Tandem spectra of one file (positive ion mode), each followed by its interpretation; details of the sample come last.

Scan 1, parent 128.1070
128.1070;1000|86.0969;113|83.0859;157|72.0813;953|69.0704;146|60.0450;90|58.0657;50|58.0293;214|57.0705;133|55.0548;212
Composition C7H14NO+; not identified further. Elutes at 3.1 min.
Peaks:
- 55.0548 = C4H7+ loss of C3H7NO
- 57.0705 = C4H9+ loss of C3H5NO
- 58.0293 = C2H4NO+ loss of C5H10
- 58.0657 = C3H8N+ loss of C4H6O
- 60.0450 = C2H6NO+ loss of C5H8
- 69.0704 = C5H9+ loss of C2H5NO
- 72.0813 = C4H10N+ loss of C3H4O
- 83.0859 = C6H11+ loss of CH3NO
- 86.0969 = C5H12N+ loss of C2H2O
- 128.1070 = precursor

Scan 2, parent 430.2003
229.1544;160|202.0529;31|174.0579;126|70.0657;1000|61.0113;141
C19H32N3O6S+; most likely C19H31N3O6S as [M+H]+. No structure assigned. Elutes at 3.1 min.
Peaks:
- 61.0113 = C2H5S+
- 70.0657 = C4H8N+
- 174.0579 = C7H12NO2S+
- 229.1544 = C11H21N2O3+

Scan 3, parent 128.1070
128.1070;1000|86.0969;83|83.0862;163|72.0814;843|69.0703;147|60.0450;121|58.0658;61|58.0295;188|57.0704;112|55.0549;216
Composition C7H14NO+; not identified further. Elutes at 3.2 min.
Peaks:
- 55.0549 = C4H7+ loss of C3H7NO
- 57.0704 = C4H9+ loss of C3H5NO
- 58.0295 = C2H4NO+ loss of C5H10
- 58.0658 = C3H8N+ loss of C4H6O
- 60.0450 = C2H6NO+ loss of C5H8
- 69.0703 = C5H9+ loss of C2H5NO
- 72.0814 = C4H10N+ loss of C3H4O
- 83.0862 = C6H11+ loss of CH3NO
- 86.0969 = C5H12N+ loss of C2H2O
- 128.1070 = precursor

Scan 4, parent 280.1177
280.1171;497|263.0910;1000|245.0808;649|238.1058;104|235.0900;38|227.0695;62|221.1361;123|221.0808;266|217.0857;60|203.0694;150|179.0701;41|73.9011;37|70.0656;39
Composition C14H18NO5+; not identified further. Elutes at 3.0 min.
Peaks:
- 179.0701 = C10H11O3+
- 203.0694 = C12H11O3+ loss of C2H7NO2
- 217.0857 = C13H13O3+ loss of CH5NO2
- 221.0808 = C12H13O4+ loss of C2H5NO
- 227.0695 = C14H11O3+ loss of 2 H2O + NH3
- 245.0808 = C14H13O4+ loss of H2O + NH3
- 263.0910 = C14H15O5+ loss of NH3
- 280.1171 = precursor

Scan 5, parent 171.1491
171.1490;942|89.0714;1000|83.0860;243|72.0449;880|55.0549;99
C9H19N2O+; most likely C9H18N2O as [M+H]+. No structure assigned. Elutes at 3.1 min.
Chance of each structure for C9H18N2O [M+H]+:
- 3-Cyclohexyl-1,1-dimethylurea, CN(C)C(=O)NC1CCCCC1 28%
- none of these 72%
Peaks:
- 55.0549 = C4H7+
- 72.0449 = C3H6NO+ loss of C6H13N
- 83.0860 = C6H11+ loss of C3H8N2O
- 89.0714 = C3H9N2O+ loss of C6H10
- 171.1490 = precursor

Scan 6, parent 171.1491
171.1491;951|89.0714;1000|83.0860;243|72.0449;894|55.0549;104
C9H19N2O+; most likely C9H18N2O as [M+H]+. No structure assigned. Elutes at 3.2 min.
Chance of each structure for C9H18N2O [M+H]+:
- 3-Cyclohexyl-1,1-dimethylurea, CN(C)C(=O)NC1CCCCC1 28%
- none of these 72%
Peaks:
- 55.0549 = C4H7+
- 72.0449 = C3H6NO+ loss of C6H13N
- 83.0860 = C6H11+ loss of C3H8N2O
- 89.0714 = C3H9N2O+ loss of C6H10
- 171.1491 = precursor

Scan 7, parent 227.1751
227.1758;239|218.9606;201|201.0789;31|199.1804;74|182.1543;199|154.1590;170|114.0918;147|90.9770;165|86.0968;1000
C12H23N2O2+; most likely C12H22N2O2 as [M+H]+. No structure assigned. Elutes at 2.9 min.
Chance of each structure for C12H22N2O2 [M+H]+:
- Cyclo(L-leucyl-leucyl), CC(C)CC1NC(=O)C(CC(C)C)NC1=O 51%
- Cyclo-(Leu-Ile), CCC(C)C1N=C(O)C(CC(C)C)N=C1O 4%
- none of these 45%
Peaks:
- 86.0968 = C5H12N+
- 114.0918 = C6H12NO+
- 154.1590 = C10H20N+ loss of C2H3NO2
- 182.1543 = C11H20NO+ loss of CH3NO
- 199.1804 = C11H23N2O+ loss of CO
- 227.1758 = precursor

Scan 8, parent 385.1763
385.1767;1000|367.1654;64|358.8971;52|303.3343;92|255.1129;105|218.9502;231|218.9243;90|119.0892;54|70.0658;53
Unassigned. Elutes at 3.0 min.

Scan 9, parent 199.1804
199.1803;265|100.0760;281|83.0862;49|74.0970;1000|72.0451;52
C11H23N2O+; most likely C11H22N2O as [M+H]+. No structure assigned. Elutes at 3.1 min.
Chance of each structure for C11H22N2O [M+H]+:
- 3-cyclohexyl-1,1-diethylurea, CCN(CC)C(=O)NC1CCCCC1 20%
- none of these 80%
Peaks:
- 72.0451 = C3H6NO+
- 74.0970 = C4H12N+
- 83.0862 = C6H11+
- 100.0760 = C5H10NO+ loss of C6H13N
- 199.1803 = precursor

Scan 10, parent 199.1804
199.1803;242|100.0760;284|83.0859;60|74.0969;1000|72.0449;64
C11H23N2O+; most likely C11H22N2O as [M+H]+. No structure assigned. Elutes at 3.0 min.
Chance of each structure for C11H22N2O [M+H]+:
- 3-cyclohexyl-1,1-diethylurea, CCN(CC)C(=O)NC1CCCCC1 20%
- none of these 80%
Peaks:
- 72.0449 = C3H6NO+
- 74.0969 = C4H12N+
- 83.0859 = C6H11+
- 100.0760 = C5H10NO+ loss of C6H13N
- 199.1803 = precursor

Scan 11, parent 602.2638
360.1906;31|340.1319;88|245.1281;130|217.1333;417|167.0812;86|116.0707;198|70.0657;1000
C29H40N5O7S+; most likely C29H39N5O7S as [M+H]+. No structure assigned. Elutes at 3.0 min.
Chance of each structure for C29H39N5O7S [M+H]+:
- CSCCC(NC(=O)C1CCC(=O)N1)C(=O)N1CCCC1C(=O)NC(Cc1ccccc1)C(=O)N1CCCC1C(=O)O (in silico) 21%
- none of these 79%
Peaks:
- 70.0657 = C4H8N+
- 116.0707 = C5H10NO2+
- 167.0812 = C8H11N2O2+
- 217.1333 = C13H17N2O+
- 245.1281 = C14H17N2O2+
- 340.1319 = C15H22N3O4S+

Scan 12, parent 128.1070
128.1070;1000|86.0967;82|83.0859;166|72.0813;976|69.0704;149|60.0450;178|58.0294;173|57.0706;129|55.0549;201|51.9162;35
Composition C7H14NO+; not identified further. Elutes at 3.0 min.
Peaks:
- 55.0549 = C4H7+ loss of C3H7NO
- 57.0706 = C4H9+ loss of C3H5NO
- 58.0294 = C2H4NO+ loss of C5H10
- 60.0450 = C2H6NO+ loss of C5H8
- 69.0704 = C5H9+ loss of C2H5NO
- 72.0813 = C4H10N+ loss of C3H4O
- 83.0859 = C6H11+ loss of CH3NO
- 86.0967 = C5H12N+ loss of C2H2O
- 128.1070 = precursor

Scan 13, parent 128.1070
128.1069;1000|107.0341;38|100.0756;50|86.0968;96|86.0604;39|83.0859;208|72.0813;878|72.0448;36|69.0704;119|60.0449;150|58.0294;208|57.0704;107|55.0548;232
Composition C7H14NO+; not identified further. Elutes at 2.9 min.
Peaks:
- 55.0548 = C4H7+ loss of C3H7NO
- 57.0704 = C4H9+ loss of C3H5NO
- 58.0294 = C2H4NO+ loss of C5H10
- 60.0449 = C2H6NO+ loss of C5H8
- 69.0704 = C5H9+ loss of C2H5NO
- 72.0448 = C3H6NO+ loss of C4H8
- 72.0813 = C4H10N+ loss of C3H4O
- 83.0859 = C6H11+ loss of CH3NO
- 86.0604 = C4H8NO+ loss of C3H6
- 86.0968 = C5H12N+ loss of C2H2O
- 100.0756 = C5H10NO+ loss of C2H4
- 128.1069 = precursor

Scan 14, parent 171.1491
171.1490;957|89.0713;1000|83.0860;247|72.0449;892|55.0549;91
C9H19N2O+; most likely C9H18N2O as [M+H]+. No structure assigned. Elutes at 3.3 min.
Chance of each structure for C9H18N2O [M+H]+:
- 3-Cyclohexyl-1,1-dimethylurea, CN(C)C(=O)NC1CCCCC1 28%
- none of these 72%
Peaks:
- 55.0549 = C4H7+
- 72.0449 = C3H6NO+ loss of C6H13N
- 83.0860 = C6H11+ loss of C3H8N2O
- 89.0713 = C3H9N2O+ loss of C6H10
- 171.1490 = precursor

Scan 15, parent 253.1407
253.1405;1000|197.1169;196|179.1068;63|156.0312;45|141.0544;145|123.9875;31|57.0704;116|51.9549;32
No confident match or formula. Elutes at 3.4 min.

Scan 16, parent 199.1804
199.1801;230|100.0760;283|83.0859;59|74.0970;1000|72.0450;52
C11H23N2O+; most likely C11H22N2O as [M+H]+. No structure assigned. Elutes at 3.2 min.
Chance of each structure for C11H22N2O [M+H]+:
- 3-cyclohexyl-1,1-diethylurea, CCN(CC)C(=O)NC1CCCCC1 20%
- none of these 80%
Peaks:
- 72.0450 = C3H6NO+
- 74.0970 = C4H12N+
- 83.0859 = C6H11+
- 100.0760 = C5H10NO+ loss of C6H13N
- 199.1801 = precursor

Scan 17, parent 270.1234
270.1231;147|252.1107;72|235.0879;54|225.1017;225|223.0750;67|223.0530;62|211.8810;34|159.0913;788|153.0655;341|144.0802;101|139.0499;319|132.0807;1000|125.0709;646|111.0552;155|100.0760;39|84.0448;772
Composition C15H16N3O2+; not identified further. Elutes at 2.9 min.
Peaks:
- 84.0448 = C4H6NO+
- 111.0552 = C5H7N2O+
- 125.0709 = C6H9N2O+
- 132.0807 = C9H10N+
- 139.0499 = C6H7N2O2+
- 144.0802 = C10H10N+
- 153.0655 = C7H9N2O2+
- 159.0913 = C10H11N2+
- 225.1017 = C14H13N2O+ loss of CH3NO
- 270.1231 = precursor

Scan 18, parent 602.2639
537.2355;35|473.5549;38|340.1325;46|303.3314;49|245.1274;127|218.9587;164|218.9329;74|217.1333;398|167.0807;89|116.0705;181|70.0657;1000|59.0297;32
C29H40N5O7S+; most likely C29H39N5O7S as [M+H]+. No structure assigned. Elutes at 3.1 min.
Chance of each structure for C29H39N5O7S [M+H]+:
- CSCCC(NC(=O)C1CCC(=O)N1)C(=O)N1CCCC1C(=O)NC(Cc1ccccc1)C(=O)N1CCCC1C(=O)O (in silico) 21%
- none of these 79%
Peaks:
- 70.0657 = C4H8N+
- 116.0705 = C5H10NO2+
- 167.0807 = C8H11N2O2+
- 217.1333 = C13H17N2O+
- 245.1274 = C12H15N5O+•
- 340.1325 = C15H22N3O4S+

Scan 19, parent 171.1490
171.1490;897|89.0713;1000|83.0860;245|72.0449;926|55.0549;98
C9H19N2O+; most likely C9H18N2O as [M+H]+. No structure assigned. Elutes at 3.0 min.
Chance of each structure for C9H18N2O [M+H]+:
- 3-Cyclohexyl-1,1-dimethylurea, CN(C)C(=O)NC1CCCCC1 28%
- none of these 72%
Peaks:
- 55.0549 = C4H7+
- 72.0449 = C3H6NO+ loss of C6H13N
- 83.0860 = C6H11+ loss of C3H8N2O
- 89.0713 = C3H9N2O+ loss of C6H10
- 171.1490 = precursor

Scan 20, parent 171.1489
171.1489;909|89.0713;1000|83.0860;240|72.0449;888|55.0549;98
C9H19N2O+; most likely C9H18N2O as [M+H]+. No structure assigned. Elutes at 2.9 min.
Chance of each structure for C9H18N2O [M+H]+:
- 3-Cyclohexyl-1,1-dimethylurea, CN(C)C(=O)NC1CCCCC1 28%
- none of these 72%
Peaks:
- 55.0549 = C4H7+
- 72.0449 = C3H6NO+ loss of C6H13N
- 83.0860 = C6H11+ loss of C3H8N2O
- 89.0713 = C3H9N2O+ loss of C6H10
- 171.1489 = precursor

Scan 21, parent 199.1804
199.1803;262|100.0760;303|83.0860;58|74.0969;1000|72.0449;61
C11H23N2O+; most likely C11H22N2O as [M+H]+. No structure assigned. Elutes at 3.3 min.
Chance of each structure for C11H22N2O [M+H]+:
- 3-cyclohexyl-1,1-diethylurea, CCN(CC)C(=O)NC1CCCCC1 20%
- none of these 80%
Peaks:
- 72.0449 = C3H6NO+
- 74.0969 = C4H12N+
- 83.0860 = C6H11+
- 100.0760 = C5H10NO+ loss of C6H13N
- 199.1803 = precursor

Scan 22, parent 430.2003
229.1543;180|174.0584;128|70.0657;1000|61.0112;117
C19H32N3O6S+; most likely C19H31N3O6S as [M+H]+. No structure assigned. Elutes at 3.0 min.
Peaks:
- 61.0112 = C2H5S+
- 70.0657 = C4H8N+
- 174.0584 = C7H12NO2S+
- 229.1543 = C11H21N2O3+

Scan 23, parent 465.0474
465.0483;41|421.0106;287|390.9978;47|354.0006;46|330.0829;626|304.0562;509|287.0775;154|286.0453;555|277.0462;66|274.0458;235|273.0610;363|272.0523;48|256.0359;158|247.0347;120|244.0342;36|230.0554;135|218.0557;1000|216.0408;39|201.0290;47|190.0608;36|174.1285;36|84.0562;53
Not annotated. Elutes at 3.1 min.

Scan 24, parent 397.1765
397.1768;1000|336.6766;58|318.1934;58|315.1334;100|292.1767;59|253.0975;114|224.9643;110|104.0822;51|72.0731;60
Not annotated. Elutes at 3.2 min.

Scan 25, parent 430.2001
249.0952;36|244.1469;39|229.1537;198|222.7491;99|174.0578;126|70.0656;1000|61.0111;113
C19H32N3O6S+; most likely C19H31N3O6S as [M+H]+. No structure assigned. Elutes at 2.9 min.
Peaks:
- 61.0111 = C2H5S+
- 70.0656 = C4H8N+
- 174.0578 = C7H12NO2S+

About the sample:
The study covers: Pseudomonas fluorescens CHA0, Pseudomonas donghuensis, Pseudomonas chlororaphis
Instrument: Q Exactive HF
Preparation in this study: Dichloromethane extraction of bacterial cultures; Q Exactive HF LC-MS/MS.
Sample metadata: extract: dichloromethane
Title: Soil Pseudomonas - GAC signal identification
